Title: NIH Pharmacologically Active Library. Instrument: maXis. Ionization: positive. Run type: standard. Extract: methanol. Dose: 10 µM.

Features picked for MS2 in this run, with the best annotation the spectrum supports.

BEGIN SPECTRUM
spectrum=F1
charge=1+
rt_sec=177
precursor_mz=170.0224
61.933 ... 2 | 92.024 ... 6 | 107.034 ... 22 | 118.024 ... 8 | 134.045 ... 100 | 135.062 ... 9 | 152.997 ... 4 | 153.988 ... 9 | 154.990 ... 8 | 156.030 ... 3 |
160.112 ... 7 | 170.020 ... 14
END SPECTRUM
Ion formula C5H5ClN5+; adduct and structure open. May be an in-source fragment. Confidence 1.00.

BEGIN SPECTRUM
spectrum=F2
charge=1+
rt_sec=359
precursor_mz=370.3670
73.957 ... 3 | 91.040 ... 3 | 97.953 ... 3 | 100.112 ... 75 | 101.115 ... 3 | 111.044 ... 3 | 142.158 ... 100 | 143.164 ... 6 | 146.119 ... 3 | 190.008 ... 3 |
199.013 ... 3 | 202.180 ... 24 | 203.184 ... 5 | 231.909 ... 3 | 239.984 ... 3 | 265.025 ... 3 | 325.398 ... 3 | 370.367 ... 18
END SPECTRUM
Ion C23H48NO2+, likely [M+H]+ of C23H47NO2; structure open. Confidence 0.96.
Structure candidates for C23H47NO2 [M+H]+, most likely first: CCCCCCCCCCCCOC(=O)CCN(CCCC)CCCC (in silico) 0.15; not listed 0.85

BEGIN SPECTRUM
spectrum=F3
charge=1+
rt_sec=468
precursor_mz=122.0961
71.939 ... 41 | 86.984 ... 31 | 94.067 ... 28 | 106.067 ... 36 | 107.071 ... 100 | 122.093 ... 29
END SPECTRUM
Ion C8H12N+, likely [M+H]+ of C8H11N; structure open. Confidence 0.98.
Structure candidates for C8H11N [M+H]+, most likely first: N,N-Dimethylaniline, CN(C)c1ccccc1 0.39; 5-Ethyl-2-methylpyridine, CCc1ccc(C)nc1 0.07; 2,4,6-Trimethylpyridine, Cc1cc(C)nc(C)c1 0.05; not listed 0.49

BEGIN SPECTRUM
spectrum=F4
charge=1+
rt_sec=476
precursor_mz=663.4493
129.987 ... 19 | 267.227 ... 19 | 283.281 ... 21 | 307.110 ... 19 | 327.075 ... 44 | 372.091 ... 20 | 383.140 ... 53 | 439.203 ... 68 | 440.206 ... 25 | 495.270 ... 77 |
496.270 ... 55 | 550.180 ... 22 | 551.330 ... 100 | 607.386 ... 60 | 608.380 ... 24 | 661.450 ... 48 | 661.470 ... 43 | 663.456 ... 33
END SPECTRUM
Ion formula C42H64O4P+; adduct and structure open. Confidence 0.91.
Structure candidates for C42H63O4P [M+H]+, most likely first: Tris(2,4-di-tert-butylphenyl)phosphate, CC(C)(C)c1ccc(OP(=O)(Oc2ccc(C(C)(C)C)cc2C(C)(C)C)Oc2ccc(C(C)(C)C)cc2C(C)(C)C)c(C(C)(C)C)c1 0.20; not listed 0.80

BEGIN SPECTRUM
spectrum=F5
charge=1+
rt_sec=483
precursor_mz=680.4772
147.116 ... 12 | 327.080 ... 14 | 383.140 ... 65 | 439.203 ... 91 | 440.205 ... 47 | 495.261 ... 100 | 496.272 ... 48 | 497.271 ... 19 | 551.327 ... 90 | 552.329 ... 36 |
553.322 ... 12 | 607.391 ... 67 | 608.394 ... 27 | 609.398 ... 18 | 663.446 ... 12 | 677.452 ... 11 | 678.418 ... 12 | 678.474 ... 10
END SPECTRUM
Ion formula C42H67NO4P+; adduct and structure open. Class: Organic phosphoric acids and derivatives. Confidence 0.94.

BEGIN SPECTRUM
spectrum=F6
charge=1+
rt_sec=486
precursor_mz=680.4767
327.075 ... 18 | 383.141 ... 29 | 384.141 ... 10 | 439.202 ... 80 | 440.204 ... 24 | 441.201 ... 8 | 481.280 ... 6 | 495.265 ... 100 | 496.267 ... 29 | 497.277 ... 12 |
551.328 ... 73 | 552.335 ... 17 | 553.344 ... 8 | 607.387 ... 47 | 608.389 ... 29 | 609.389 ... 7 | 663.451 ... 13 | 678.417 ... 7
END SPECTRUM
Ion formula C42H67NO4P+; adduct and structure open. Confidence 0.94.

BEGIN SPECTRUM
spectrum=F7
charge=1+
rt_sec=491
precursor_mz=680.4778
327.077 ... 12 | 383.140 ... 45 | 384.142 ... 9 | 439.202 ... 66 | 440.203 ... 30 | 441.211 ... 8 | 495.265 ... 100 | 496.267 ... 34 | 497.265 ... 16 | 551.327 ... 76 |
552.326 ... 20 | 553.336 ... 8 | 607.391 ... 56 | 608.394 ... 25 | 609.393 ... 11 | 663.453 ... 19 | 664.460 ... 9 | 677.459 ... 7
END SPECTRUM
Ion formula C42H67NO4P+; adduct and structure open. Class: Organic phosphoric acids and derivatives. Confidence 0.94.
